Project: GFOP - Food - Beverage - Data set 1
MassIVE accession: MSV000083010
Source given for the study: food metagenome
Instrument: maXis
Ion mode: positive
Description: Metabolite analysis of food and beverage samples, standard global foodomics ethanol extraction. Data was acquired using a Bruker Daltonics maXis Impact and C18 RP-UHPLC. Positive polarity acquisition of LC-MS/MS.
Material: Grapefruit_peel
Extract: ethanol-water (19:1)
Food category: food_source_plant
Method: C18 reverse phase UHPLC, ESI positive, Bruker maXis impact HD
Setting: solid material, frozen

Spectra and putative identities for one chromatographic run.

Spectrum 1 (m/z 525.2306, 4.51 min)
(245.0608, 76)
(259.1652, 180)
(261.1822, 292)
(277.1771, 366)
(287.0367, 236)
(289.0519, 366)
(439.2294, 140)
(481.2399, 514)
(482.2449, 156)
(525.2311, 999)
Likely formula C24H38O11 ([M+Na]+, ion C24H38NaO11+). (p = 0.94).
Annotated peaks: m/z 525.2311 C24H38NaO11+ (precursor) | m/z 481.2399 C23H38NaO9+ loss of CO2 | m/z 439.2294 C21H36NaO8+ loss of C3H2O3 | m/z 289.0519 C9H14NaO9+ | m/z 287.0367 C9H12NaO9+ | m/z 277.1771 C15H26NaO3+ | m/z 261.1822 C15H26NaO2+ | m/z 259.1652 C15H24NaO2+ | m/z 245.0608 C8H14NaO7+

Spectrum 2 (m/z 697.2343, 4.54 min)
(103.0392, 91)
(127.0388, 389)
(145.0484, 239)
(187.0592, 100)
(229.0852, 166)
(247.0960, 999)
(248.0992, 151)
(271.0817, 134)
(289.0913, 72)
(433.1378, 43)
Likely formula C32H40O17 ([M+H]+, ion C32H41O17+). (p = 0.94).
Annotated peaks: m/z 289.0913 C12H17O8+ | m/z 271.0817 C12H15O7+ | m/z 247.0960 C14H15O4+ | m/z 229.0852 C14H13O3+ | m/z 187.0592 C8H11O5+ | m/z 145.0484 C6H9O4+ | m/z 127.0388 C6H7O3+ | m/z 103.0392 C4H7O3+

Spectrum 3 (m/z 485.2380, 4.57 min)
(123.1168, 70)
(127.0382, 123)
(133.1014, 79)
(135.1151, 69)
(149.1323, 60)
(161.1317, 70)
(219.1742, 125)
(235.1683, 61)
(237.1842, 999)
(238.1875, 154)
Composition C24H37O10+; not identified further. Class: Prenol lipids. (p = 0.99).
Annotated peaks: m/z 237.1842 C15H25O2+ | m/z 235.1683 C15H23O2+ | m/z 219.1742 C15H23O+ | m/z 161.1317 C12H17+ | m/z 149.1323 C11H17+ | m/z 133.1014 C10H13+ | m/z 127.0382 C6H7O3+ | m/z 123.1168 C9H15+

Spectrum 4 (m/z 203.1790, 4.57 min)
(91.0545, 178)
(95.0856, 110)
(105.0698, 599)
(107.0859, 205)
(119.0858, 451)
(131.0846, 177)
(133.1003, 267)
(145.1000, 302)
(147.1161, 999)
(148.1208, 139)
Composition C15H23+; not identified further. (p = 1.00).
Annotated peaks: m/z 147.1161 C11H15+ loss of C4H8 | m/z 145.1000 C11H13+ loss of C4H10 | m/z 133.1003 C10H13+ loss of C5H10 | m/z 131.0846 C10H11+ loss of C5H12 | m/z 119.0858 C9H11+ loss of C6H12 | m/z 107.0859 C8H11+ loss of C7H12 | m/z 105.0698 C8H9+ loss of C7H14 | m/z 95.0856 C7H11+ loss of C8H12 | m/z 91.0545 C7H7+ loss of C8H16

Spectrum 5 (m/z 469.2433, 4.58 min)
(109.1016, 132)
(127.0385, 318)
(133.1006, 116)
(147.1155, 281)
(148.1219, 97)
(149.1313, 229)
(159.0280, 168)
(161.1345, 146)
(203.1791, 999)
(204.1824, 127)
Composition C24H37O9+; not identified further. (p = 0.97).
Annotated peaks: m/z 203.1791 C15H23+ | m/z 159.0280 C6H7O5+ | m/z 149.1313 C11H17+ | m/z 147.1155 C11H15+ | m/z 133.1006 C10H13+ | m/z 127.0385 C6H7O3+ | m/z 109.1016 C8H13+

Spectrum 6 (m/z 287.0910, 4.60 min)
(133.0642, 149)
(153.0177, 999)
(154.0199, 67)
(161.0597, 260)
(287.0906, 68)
Level 2: isosakuranetin | C16H14O5 | [M+H]+ | COc1ccc(C2CC(=O)c3c(O)cc(O)cc3O2)cc1. Compound class: Flavonoids.
Annotated peaks: m/z 287.0906 C16H15O5+ (precursor) | m/z 161.0597 C10H9O2+ loss of C6H6O3 | m/z 153.0177 C7H5O4+ loss of C9H10O | m/z 133.0642 C9H9O+ loss of C7H6O4

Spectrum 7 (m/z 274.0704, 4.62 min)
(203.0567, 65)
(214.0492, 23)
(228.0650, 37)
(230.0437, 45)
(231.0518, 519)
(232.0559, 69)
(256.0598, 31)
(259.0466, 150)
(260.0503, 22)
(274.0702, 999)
Likely formula C14H11NO5 ([M+H]+, ion C14H12NO5+). (p = 0.99).
Annotated peaks: m/z 274.0702 C14H12NO5+ (precursor) | m/z 259.0466 C13H9NO5+• | m/z 256.0598 C14H10NO4+ loss of H2O | m/z 231.0518 C12H9NO4+• | m/z 230.0437 C12H8NO4+ loss of C2H4O | m/z 228.0650 C13H10NO3+ loss of CH2O2 | m/z 214.0492 C12H8NO3+ loss of C2H4O2 | m/z 203.0567 C11H9NO3+•

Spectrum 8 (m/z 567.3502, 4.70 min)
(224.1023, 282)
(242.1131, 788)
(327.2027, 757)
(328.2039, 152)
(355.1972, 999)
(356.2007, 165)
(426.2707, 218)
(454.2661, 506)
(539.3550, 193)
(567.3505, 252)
Likely formula C27H46N6O7 ([M+H]+, ion C27H47N6O7+). Class: Carboxylic acids and derivatives. (p = 1.00).
Annotated peaks: m/z 567.3505 C27H47N6O7+ (precursor) | m/z 539.3550 C26H47N6O6+ loss of CO | m/z 426.2707 C20H36N5O5+ loss of C7H11NO2 | m/z 355.1972 C16H27N4O5+ | m/z 327.2027 C15H27N4O4+ | m/z 242.1131 C10H16N3O4+ | m/z 224.1023 C10H14N3O3+
Chance of each structure for C27H46N6O7 [M+H]+: 9% Cyclo(glycylleucylvalylleucylprolylseryl), CC(C)CC1N=C(O)C(C(C)C)N=C(O)C(CC(C)C)N=C(O)CN=C(O)C(CO)N=C(O)C2CCCN2C1=O | 6% CCC(C)C1NC(=O)CNC(=O)C(CO)NC(=O)C2CCCN2C(=O)C(C(C)CC)NC(=O)C(C(C)C)NC1=O (in silico) | 85% something else

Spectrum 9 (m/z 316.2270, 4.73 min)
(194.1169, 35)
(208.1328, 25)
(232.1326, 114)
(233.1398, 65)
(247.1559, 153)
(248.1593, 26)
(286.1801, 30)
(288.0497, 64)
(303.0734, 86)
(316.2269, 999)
Composition C20H30NO2+; not identified further. (p = 0.98).
Annotated peaks: m/z 316.2269 C20H30NO2+ (precursor) | m/z 286.1801 C18H24NO2+ loss of C2H6 | m/z 247.1559 C15H21NO2+• | m/z 233.1398 C14H19NO2+• | m/z 232.1326 C14H18NO2+ loss of C6H12 | m/z 208.1328 C12H18NO2+ loss of C8H12 | m/z 194.1169 C11H16NO2+ loss of C9H14

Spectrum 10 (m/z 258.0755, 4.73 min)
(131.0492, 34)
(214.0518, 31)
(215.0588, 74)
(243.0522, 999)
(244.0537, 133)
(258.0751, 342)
Likely formula C14H11NO4 ([M+H]+, ion C14H12NO4+). (p = 0.90).
Annotated peaks: m/z 258.0751 C14H12NO4+ (precursor) | m/z 243.0522 C13H9NO4+•

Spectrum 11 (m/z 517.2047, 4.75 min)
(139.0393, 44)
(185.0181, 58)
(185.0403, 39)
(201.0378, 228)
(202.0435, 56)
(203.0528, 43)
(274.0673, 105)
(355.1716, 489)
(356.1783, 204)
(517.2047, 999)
Likely formula C25H34O10 ([M+Na]+, ion C25H34NaO10+). Class: Fatty Acyls. (p = 0.98).
Annotated peaks: m/z 517.2047 C25H34NaO10+ (precursor) | m/z 355.1716 C16H28NaO7+ loss of C9H6O3 | m/z 274.0673 C11H14O8+• | m/z 203.0528 C6H12NaO6+ | m/z 201.0378 C8H9O6+ | m/z 185.0403 C6H10NaO5+ | m/z 139.0393 C7H7O3+
Chance of each structure for C25H34O10 [M+Na]+: 46% Diversoside, CC(=CCOc1ccc2ccc(=O)oc2c1)CCC(OC1OC(CO)C(O)C(O)C1O)C(C)(C)O | 6% CC(=CCOc1ccc2ccc(=O)oc2c1)CCC(O)C(C)(C)OC1OC(CO)C(O)C(O)C1O | 48% something else

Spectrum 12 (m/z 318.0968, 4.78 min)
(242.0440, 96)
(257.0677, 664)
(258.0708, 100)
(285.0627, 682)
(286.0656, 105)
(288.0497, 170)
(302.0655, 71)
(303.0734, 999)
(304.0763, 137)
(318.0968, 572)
Likely formula C16H15NO6 ([M+H]+, ion C16H16NO6+). Class: Quinolines and derivatives. (p = 1.00).
Annotated peaks: m/z 318.0968 C16H16NO6+ (precursor) | m/z 303.0734 C15H13NO6+• | m/z 302.0655 C15H12NO6+ loss of CH4 | m/z 288.0497 C14H10NO6+ loss of C2H6 | m/z 285.0627 C15H11NO5+• | m/z 257.0677 C14H11NO4+• | m/z 242.0440 C13H8NO4+ loss of C3H8O2

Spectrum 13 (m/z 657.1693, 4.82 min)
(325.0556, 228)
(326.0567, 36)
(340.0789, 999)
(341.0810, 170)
Likely formula C16H15NO6 ([2M+Na]+, ion C32H30N2NaO12+). Class: Quinolines and derivatives. This ion alone may not settle the call. (p = 0.93)

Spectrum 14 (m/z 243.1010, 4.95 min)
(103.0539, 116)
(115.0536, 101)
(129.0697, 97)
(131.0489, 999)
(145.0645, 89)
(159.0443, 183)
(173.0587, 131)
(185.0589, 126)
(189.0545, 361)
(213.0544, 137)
Composition C15H15O3+; not identified further. Class: Coumarins and derivatives. (p = 1.00).
Annotated peaks: m/z 213.0544 C13H9O3+ loss of C2H6 | m/z 189.0545 C11H9O3+ loss of C4H6 | m/z 185.0589 C12H9O2+ loss of C3H6O | m/z 173.0587 C11H9O2+ loss of C4H6O | m/z 159.0443 C10H7O2+ loss of C5H8O | m/z 145.0645 C10H9O+ loss of C5H6O2 | m/z 131.0489 C9H7O+ loss of C6H8O2 | m/z 129.0697 C10H9+ loss of C5H6O3 | m/z 115.0536 C9H7+ loss of C6H8O3 | m/z 103.0539 C8H7+ loss of C7H8O3

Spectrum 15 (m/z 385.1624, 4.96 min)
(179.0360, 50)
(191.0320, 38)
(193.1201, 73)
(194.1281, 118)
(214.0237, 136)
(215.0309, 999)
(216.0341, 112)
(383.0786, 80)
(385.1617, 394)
Likely formula C20H26O6 ([M+Na]+, ion C20H26NaO6+). Class: Coumarins and derivatives. (p = 0.97).
Annotated peaks: m/z 385.1617 C20H26NaO6+ (precursor) | m/z 215.0309 C10H8NaO4+ loss of C10H18O2 | m/z 214.0237 C10H7NaO4+• | m/z 193.1201 C10H18NaO2+ loss of C10H8O4
Chance of each structure for C20H26O6 [M+Na]+: 15% COc1c(OCC=C(C)CCC(O)C(C)(C)O)ccc2ccc(=O)oc12 | 5% COc1cc2ccc(=O)oc2cc1OCC=C(C)CCC(O)C(C)(C)O | 4% COc1cc2ccc(=O)oc2cc1OCC=C(C)C(O)CCC(C)(C)O | 76% something else

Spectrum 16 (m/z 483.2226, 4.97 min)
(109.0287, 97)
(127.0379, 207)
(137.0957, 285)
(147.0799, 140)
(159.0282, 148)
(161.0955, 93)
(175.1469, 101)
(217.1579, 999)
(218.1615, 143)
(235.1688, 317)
Composition C24H35O10+; not identified further. Class: Prenol lipids. (p = 0.99).
Annotated peaks: m/z 235.1688 C15H23O2+ | m/z 217.1579 C15H21O+ | m/z 175.1469 C13H19+ | m/z 161.0955 C11H13O+ | m/z 159.0282 C6H7O5+ | m/z 147.0799 C10H11O+ | m/z 137.0957 C9H13O+ | m/z 127.0379 C6H7O3+ | m/z 109.0287 C6H5O2+

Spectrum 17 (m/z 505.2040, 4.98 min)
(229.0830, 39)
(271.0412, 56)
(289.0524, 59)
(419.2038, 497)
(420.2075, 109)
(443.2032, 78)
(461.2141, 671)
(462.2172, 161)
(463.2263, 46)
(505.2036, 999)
Likely formula C24H34O10 ([M+Na]+, ion C24H34NaO10+). Class: Prenol lipids. (p = 0.96).
Annotated peaks: m/z 505.2036 C24H34NaO10+ (precursor) | m/z 461.2141 C23H34NaO8+ loss of CO2 | m/z 443.2032 C23H32NaO7+ loss of CH2O3 | m/z 419.2038 C21H32NaO7+ loss of C3H2O3 | m/z 289.0524 C9H14NaO9+ | m/z 271.0412 C9H12NaO8+ | m/z 229.0830 C12H14NaO3+

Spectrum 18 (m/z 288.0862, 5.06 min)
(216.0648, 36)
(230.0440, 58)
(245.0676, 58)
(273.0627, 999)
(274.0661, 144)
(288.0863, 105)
Likely formula C15H13NO5 ([M+H]+, ion C15H14NO5+). (p = 1.00).
Annotated peaks: m/z 288.0863 C15H14NO5+ (precursor) | m/z 273.0627 C14H11NO5+• | m/z 230.0440 C12H8NO4+ loss of C3H6O

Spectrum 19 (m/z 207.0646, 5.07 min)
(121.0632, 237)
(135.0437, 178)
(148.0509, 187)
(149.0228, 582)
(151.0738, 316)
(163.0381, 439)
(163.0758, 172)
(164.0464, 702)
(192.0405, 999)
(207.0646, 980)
C11H10O4, seen as [M+H]+. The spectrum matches Citropten, COc1cc(OC)c2ccc(=O)oc2c1 (MSI level 2). (Coumarins and derivatives).
Annotated peaks: m/z 207.0646 C11H11O4+ (precursor) | m/z 192.0405 C10H8O4+• | m/z 164.0464 C9H8O3+• | m/z 163.0758 C10H11O2+ loss of CO2 | m/z 163.0381 C9H7O3+ loss of C2H4O | m/z 149.0228 C8H5O3+ loss of C3H6O | m/z 148.0509 C9H8O2+• | m/z 135.0437 C8H7O2+ loss of C3H4O2

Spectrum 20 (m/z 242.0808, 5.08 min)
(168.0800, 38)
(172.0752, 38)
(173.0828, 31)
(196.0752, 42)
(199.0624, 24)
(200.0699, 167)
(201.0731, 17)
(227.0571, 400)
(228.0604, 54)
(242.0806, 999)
Likely formula C14H11NO3 ([M+H]+, ion C14H12NO3+). Class: Quinolines and derivatives. (p = 1.00).
Annotated peaks: m/z 242.0806 C14H12NO3+ (precursor) | m/z 227.0571 C13H9NO3+• | m/z 200.0699 C12H10NO2+ loss of C2H2O | m/z 196.0752 C13H10NO+ loss of CH2O2 | m/z 172.0752 C11H10NO+ loss of C3H2O2 | m/z 168.0800 C12H10N+ loss of C2H2O3
Chance of each structure for C14H11NO3 [M+H]+: 49% 1,3-dihydroxy-N-methylacridone, Cn1c2ccccc2c(=O)c2c(O)cc(O)cc21 | 6% 3,8-dihydroxy-5-methylphenanthridin-6-one, Cn1c(=O)c2cc(O)ccc2c2ccc(O)cc21 | 5% 1,3-dihydroxy-8-methyl-10H-acridin-9-one, Cc1cccc2[nH]c3cc(O)cc(O)c3c(=O)c12 | 40% something else

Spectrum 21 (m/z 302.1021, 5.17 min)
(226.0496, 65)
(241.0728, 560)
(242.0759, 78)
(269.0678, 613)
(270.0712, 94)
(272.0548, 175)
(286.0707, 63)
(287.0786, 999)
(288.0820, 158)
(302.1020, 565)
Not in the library, but it fragments like 2-hydroxy-1,3-dimethoxy-10-methylacridin-9-one (COc1cc2c(c(OC)c1O)c(=O)c1ccccc1n2C) offset by +15.9949 = +O. Formula C16H15NO5, [M+H]+. Most simply an extra oxygen (hydroxylated or oxidized form), position undetermined. Treat the relationship as a lead only.
Annotated peaks: m/z 302.1020 C16H16NO5+ (precursor) | m/z 287.0786 C15H13NO5+• | m/z 286.0707 C15H12NO5+ loss of CH4 | m/z 272.0548 C14H10NO5+ loss of C2H6 | m/z 269.0678 C15H11NO4+• | m/z 241.0728 C14H11NO3+• | m/z 226.0496 C13H8NO3+ loss of C3H8O2

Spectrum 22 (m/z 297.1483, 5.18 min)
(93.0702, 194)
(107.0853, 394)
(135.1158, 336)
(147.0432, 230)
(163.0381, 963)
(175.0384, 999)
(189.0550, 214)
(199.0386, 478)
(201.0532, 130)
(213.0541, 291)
Composition C19H21O3+; not identified further. Class: Prenol lipids. (p = 1.00).
Annotated peaks: m/z 213.0541 C13H9O3+ loss of C6H12 | m/z 201.0532 C12H9O3+ loss of C7H12 | m/z 199.0386 C12H7O3+ loss of C7H14 | m/z 189.0550 C11H9O3+ loss of C8H12 | m/z 175.0384 C10H7O3+ loss of C9H14 | m/z 163.0381 C9H7O3+ loss of C10H14 | m/z 147.0432 C9H7O2+ loss of C10H14O | m/z 135.1158 C10H15+ loss of C9H6O3 | m/z 107.0853 C8H11+ loss of C11H10O3 | m/z 93.0702 C7H9+

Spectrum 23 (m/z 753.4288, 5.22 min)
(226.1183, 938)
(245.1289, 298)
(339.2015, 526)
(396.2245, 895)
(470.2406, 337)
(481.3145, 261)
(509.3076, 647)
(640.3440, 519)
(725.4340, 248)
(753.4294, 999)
Likely formula C38H56N8O8 ([M+H]+, ion C38H57N8O8+). Class: Carboxylic acids and derivatives. (p = 0.97).
Annotated peaks: m/z 753.4294 C38H57N8O8+ (precursor) | m/z 725.4340 C37H57N8O7+ loss of CO | m/z 245.1289 C14H17N2O2+ | m/z 226.1183 C10H16N3O3+

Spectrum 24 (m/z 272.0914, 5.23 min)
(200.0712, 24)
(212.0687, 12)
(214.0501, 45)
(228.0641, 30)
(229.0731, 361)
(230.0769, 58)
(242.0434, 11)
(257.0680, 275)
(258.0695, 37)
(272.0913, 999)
Likely formula C15H13NO4 ([M+H]+, ion C15H14NO4+). (p = 0.96).
Annotated peaks: m/z 272.0913 C15H14NO4+ (precursor) | m/z 257.0680 C14H11NO4+• | m/z 229.0731 C13H11NO3+• | m/z 228.0641 C13H10NO3+ loss of C2H4O | m/z 214.0501 C12H8NO3+ loss of C3H6O | m/z 200.0712 C12H10NO2+ loss of C3H4O2
Chance of each structure for C15H13NO4 [M+H]+: 10% 6,8-dimethoxy-3-methyl-9H-carbazole-1,4-dione, COc1cc(OC)c2[nH]c3c(c2c1)C(=O)C(C)=CC3=O | 7% 5,7-dimethoxy-3-methyl-9H-carbazole-1,4-dione, COc1cc(OC)c2c3c([nH]c2c1)C(=O)C=C(C)C3=O | 4% 3,6-dimethoxy-2-methyl-9H-carbazole-1,4-dione, COC1=C(C)C(=O)c2[nH]c3ccc(OC)cc3c2C1=O | 3% 8-hydroxy-3,7-dimethoxy-4-methylindeno[1,2-b]pyridin-5-one, COc1cc2c(cc1O)-c1ncc(OC)c(C)c1C2=O | 76% something else

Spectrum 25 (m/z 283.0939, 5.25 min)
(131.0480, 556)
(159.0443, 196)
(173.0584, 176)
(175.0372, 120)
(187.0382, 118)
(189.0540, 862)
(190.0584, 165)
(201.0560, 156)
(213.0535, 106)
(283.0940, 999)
Likely formula C15H16O4 ([M+Na]+, ion C15H16NaO4+). Class: Coumarins and derivatives. (p = 0.96).
Annotated peaks: m/z 283.0940 C15H16NaO4+ (precursor) | m/z 213.0535 C13H9O3+ loss of C2H7NaO | m/z 189.0540 C11H9O3+ loss of C4H7NaO | m/z 187.0382 C11H7O3+ loss of C4H9NaO | m/z 175.0372 C8H8NaO3+ loss of C7H8O | m/z 173.0584 C11H9O2+ loss of C4H7NaO2 | m/z 159.0443 C10H7O2+ loss of C5H9NaO2 | m/z 131.0480 C9H7O+ loss of C6H9NaO3
Chance of each structure for C15H16O4 [M+Na]+: 26% Meranzin, COc1ccc2ccc(=O)oc2c1CC1OC1(C)C | 18% Auraptenol, C=C(C)C(O)Cc1c(OC)ccc2ccc(=O)oc12 | 7% Micromarin F, COc1ccc2ccc(=O)oc2c1CC=C(C)CO | 4% 8-(1-hydroxy-3-methylbut-2-en-2-yl)-7-methoxychromen-2-one, COc1ccc2ccc(=O)oc2c1C(CO)=C(C)C | 45% something else

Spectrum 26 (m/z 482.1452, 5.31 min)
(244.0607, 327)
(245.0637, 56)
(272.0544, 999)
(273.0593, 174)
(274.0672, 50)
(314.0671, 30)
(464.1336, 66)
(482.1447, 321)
Likely formula C25H23NO9 ([M+H]+, ion C25H24NO9+). Class: Benzodioxanes. (p = 0.97).
Annotated peaks: m/z 482.1447 C25H24NO9+ (precursor) | m/z 464.1336 C25H22NO8+ loss of H2O | m/z 272.0544 C14H10NO5+ | m/z 244.0607 C13H10NO4+

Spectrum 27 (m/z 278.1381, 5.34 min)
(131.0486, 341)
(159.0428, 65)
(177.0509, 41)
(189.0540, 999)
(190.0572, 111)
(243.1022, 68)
Likely formula C15H16O4 ([M+NH4]+, ion C15H20NO4+). Class: Coumarins and derivatives. (p = 0.99).
Annotated peaks: m/z 243.1022 C15H15O3+ loss of H2O + NH3 | m/z 189.0540 C11H9O3+ loss of C4H11NO | m/z 159.0428 C10H7O2+ loss of C5H13NO2 | m/z 131.0486 C9H7O+ loss of C6H13NO3
Chance of each structure for C15H16O4 [M+NH4]+: 29% Isomeranzin, COc1ccc2ccc(=O)oc2c1CC(=O)C(C)C | 7% Meranzin, COc1ccc2ccc(=O)oc2c1CC1OC1(C)C | 64% something else

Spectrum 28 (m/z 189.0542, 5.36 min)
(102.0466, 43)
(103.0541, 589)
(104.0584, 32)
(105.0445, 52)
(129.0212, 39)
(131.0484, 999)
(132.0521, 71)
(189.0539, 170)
Composition C11H9O3+; not identified further. (p = 0.99).
Annotated peaks: m/z 189.0539 C11H9O3+ (precursor) | m/z 131.0484 C9H7O+ loss of C2H2O2 | m/z 103.0541 C8H7+ loss of C3H2O3
Chance of each structure for C11H10O4 [M+H-H2O]+: 11% 8-(hydroxymethyl)-7-methoxy-2H-chromen-2-one, COc1ccc2ccc(=O)oc2c1CO | 89% something else

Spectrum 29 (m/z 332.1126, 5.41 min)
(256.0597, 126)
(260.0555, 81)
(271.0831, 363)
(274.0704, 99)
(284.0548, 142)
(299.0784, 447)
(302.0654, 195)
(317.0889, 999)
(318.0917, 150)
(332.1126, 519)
Likely formula C17H17NO6 ([M+H]+, ion C17H18NO6+). Class: Quinolines and derivatives. (p = 1.00).
Annotated peaks: m/z 332.1126 C17H18NO6+ (precursor) | m/z 317.0889 C16H15NO6+• | m/z 302.0654 C15H12NO6+ loss of C2H6 | m/z 299.0784 C16H13NO5+• | m/z 284.0548 C15H10NO5+ loss of C2H8O | m/z 274.0704 C14H12NO5+ loss of C3H6O | m/z 271.0831 C15H13NO4+• | m/z 260.0555 C13H10NO5+ loss of C4H8O | m/z 256.0597 C14H10NO4+ loss of C3H8O2
Chance of each structure for C17H17NO6 [M+H]+: 5% 1,6-dihydroxy-2,3,5-trimethoxy-10-methylacridin-9-one, COc1cc2c(c(O)c1OC)c(=O)c1ccc(O)c(OC)c1n2C | 4% Cuspanine, COc1cc2[nH]c3c(OC)c(OC)ccc3c(=O)c2c(O)c1OC | 4% Atalafoline, COc1ccc2c(=O)c3c(O)c(OC)c(O)cc3n(C)c2c1OC | 87% something else

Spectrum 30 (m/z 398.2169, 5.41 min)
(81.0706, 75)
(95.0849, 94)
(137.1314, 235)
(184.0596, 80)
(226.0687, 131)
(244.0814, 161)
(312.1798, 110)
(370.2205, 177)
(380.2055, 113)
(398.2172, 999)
Composition C20H32NO7+; not identified further. (p = 0.91).
Annotated peaks: m/z 398.2172 C20H32NO7+ (precursor) | m/z 380.2055 C20H30NO6+ loss of H2O | m/z 370.2205 C19H32NO6+ loss of CO | m/z 312.1798 C16H26NO5+ loss of C4H6O2 | m/z 244.0814 C10H14NO6+ loss of C10H18O | m/z 184.0596 C8H10NO4+ | m/z 137.1314 C10H17+ | m/z 95.0849 C7H11+ | m/z 81.0706 C6H9+

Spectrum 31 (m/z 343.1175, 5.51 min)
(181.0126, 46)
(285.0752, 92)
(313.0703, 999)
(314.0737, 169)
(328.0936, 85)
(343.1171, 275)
C19H18O6, seen as [M+H]+. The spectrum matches 6-Demethoxytangeretin, O(C)c1ccc(-c2cc(=O)c3c(OC)cc(OC)c(OC)c3o2)cc1 (MSI level 2). Regioisomers cannot be ruled out by MS2. Compound class: Flavonoids.
Annotated peaks: m/z 343.1171 C19H19O6+ (precursor) | m/z 313.0703 C17H13O6+ loss of C2H6 | m/z 285.0752 C16H13O5+ loss of C3H6O | m/z 181.0126 C8H5O5+ loss of C11H14O

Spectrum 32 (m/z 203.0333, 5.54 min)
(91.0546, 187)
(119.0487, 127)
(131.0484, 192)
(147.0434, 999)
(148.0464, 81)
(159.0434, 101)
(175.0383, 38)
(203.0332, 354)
Composition C11H7O4+; not identified further. Class: Coumarins and derivatives. (p = 1.00).
Annotated peaks: m/z 203.0332 C11H7O4+ (precursor) | m/z 159.0434 C10H7O2+ loss of CO2 | m/z 147.0434 C9H7O2+ loss of C2O2 | m/z 131.0484 C9H7O+ loss of C2O3 | m/z 119.0487 C8H7O+ loss of C3O3

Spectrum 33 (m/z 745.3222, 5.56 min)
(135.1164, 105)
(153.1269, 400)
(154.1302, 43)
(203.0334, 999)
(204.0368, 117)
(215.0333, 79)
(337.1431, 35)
Composition C42H49O12+; not identified further. Class: Coumarins and derivatives. (p = 1.00).
Annotated peaks: m/z 215.0333 C12H7O4+ | m/z 203.0334 C11H7O4+ | m/z 153.1269 C10H17O+ | m/z 135.1164 C10H15+
Chance of each structure for C21H24O6 [2M+H]+: 30% 6',7'-Dihydroxybergamottin, CC(=CCOc1c2ccoc2cc2oc(=O)ccc12)CCC(O)C(C)(C)O | 28% CC(=CCOc1c2occc2cc2ccc(=O)oc12)CCC(O)C(C)(C)O | 42% something else

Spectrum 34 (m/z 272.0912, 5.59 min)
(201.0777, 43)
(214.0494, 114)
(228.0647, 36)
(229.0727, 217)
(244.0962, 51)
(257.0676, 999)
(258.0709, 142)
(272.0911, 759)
Likely formula C15H13NO4 ([M+H]+, ion C15H14NO4+). (p = 0.98).
Annotated peaks: m/z 272.0911 C15H14NO4+ (precursor) | m/z 257.0676 C14H11NO4+• | m/z 244.0962 C14H14NO3+ loss of CO | m/z 229.0727 C13H11NO3+• | m/z 214.0494 C12H8NO3+ loss of C3H6O
Chance of each structure for C15H13NO4 [M+H]+: 10% 6,8-dimethoxy-3-methyl-9H-carbazole-1,4-dione, COc1cc(OC)c2[nH]c3c(c2c1)C(=O)C(C)=CC3=O | 7% 5,7-dimethoxy-3-methyl-9H-carbazole-1,4-dione, COc1cc(OC)c2c3c([nH]c2c1)C(=O)C=C(C)C3=O | 4% 3,6-dimethoxy-2-methyl-9H-carbazole-1,4-dione, COC1=C(C)C(=O)c2[nH]c3ccc(OC)cc3c2C1=O | 3% 8-hydroxy-3,7-dimethoxy-4-methylindeno[1,2-b]pyridin-5-one, COc1cc2c(cc1O)-c1ncc(OC)c(C)c1C2=O | 76% something else

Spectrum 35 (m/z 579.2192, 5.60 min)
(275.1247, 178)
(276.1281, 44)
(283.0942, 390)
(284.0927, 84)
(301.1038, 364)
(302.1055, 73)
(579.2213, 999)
Composition C30H36NaO10+; not identified further. (p = 0.94).
Annotated peaks: m/z 579.2213 C30H36NaO10+ (precursor) | m/z 301.1038 C15H18NaO5+ | m/z 275.1247 C14H20NaO4+

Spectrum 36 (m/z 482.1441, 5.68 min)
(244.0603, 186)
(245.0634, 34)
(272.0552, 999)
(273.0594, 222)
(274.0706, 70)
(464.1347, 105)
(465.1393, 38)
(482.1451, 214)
Likely formula C25H23NO9 ([M+H]+, ion C25H24NO9+). Class: Benzodioxanes. (p = 0.97).
Annotated peaks: m/z 482.1451 C25H24NO9+ (precursor) | m/z 464.1347 C25H22NO8+ loss of H2O | m/z 274.0706 C14H12NO5+ | m/z 272.0552 C14H10NO5+ | m/z 244.0603 C13H10NO4+

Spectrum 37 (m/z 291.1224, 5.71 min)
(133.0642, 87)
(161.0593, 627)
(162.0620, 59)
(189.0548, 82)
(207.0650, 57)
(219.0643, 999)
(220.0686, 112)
Likely formula C16H18O5 ([M+H]+, ion C16H19O5+). Class: Coumarins and derivatives. (p = 0.84).
Annotated peaks: m/z 219.0643 C12H11O4+ loss of C4H8O | m/z 207.0650 C11H11O4+ loss of C5H8O | m/z 189.0548 C11H9O3+ loss of C5H10O2 | m/z 161.0593 C10H9O2+ loss of C6H10O3 | m/z 133.0642 C9H9O+ loss of C7H10O4
Chance of each structure: 15% Isosibiricin, COc1cc(OC)c2ccc(=O)oc2c1CC(=O)C(C)C as [M+H]+ | 4% Sibiricin, COc1cc(OC)c2ccc(=O)oc2c1CC1OC1(C)C as [M+H]+ | 3% Isomexoticin, COc1cc(OC)c2ccc(=O)oc2c1CC(O)C(C)(C)O as [M+H-H2O]+ | 78% something else

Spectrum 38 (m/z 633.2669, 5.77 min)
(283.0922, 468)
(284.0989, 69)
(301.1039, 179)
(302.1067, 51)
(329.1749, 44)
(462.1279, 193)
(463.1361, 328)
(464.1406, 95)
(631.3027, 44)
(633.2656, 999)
Composition C34H42NaO10+; not identified further. This ion alone may not settle the call. (p = 0.91).
Annotated peaks: m/z 633.2656 C34H42NaO10+ (precursor) | m/z 462.1279 C24H23NaO8+• | m/z 329.1749 C20H25O4+ | m/z 301.1039 C15H18NaO5+ | m/z 283.0922 C15H16NaO4+
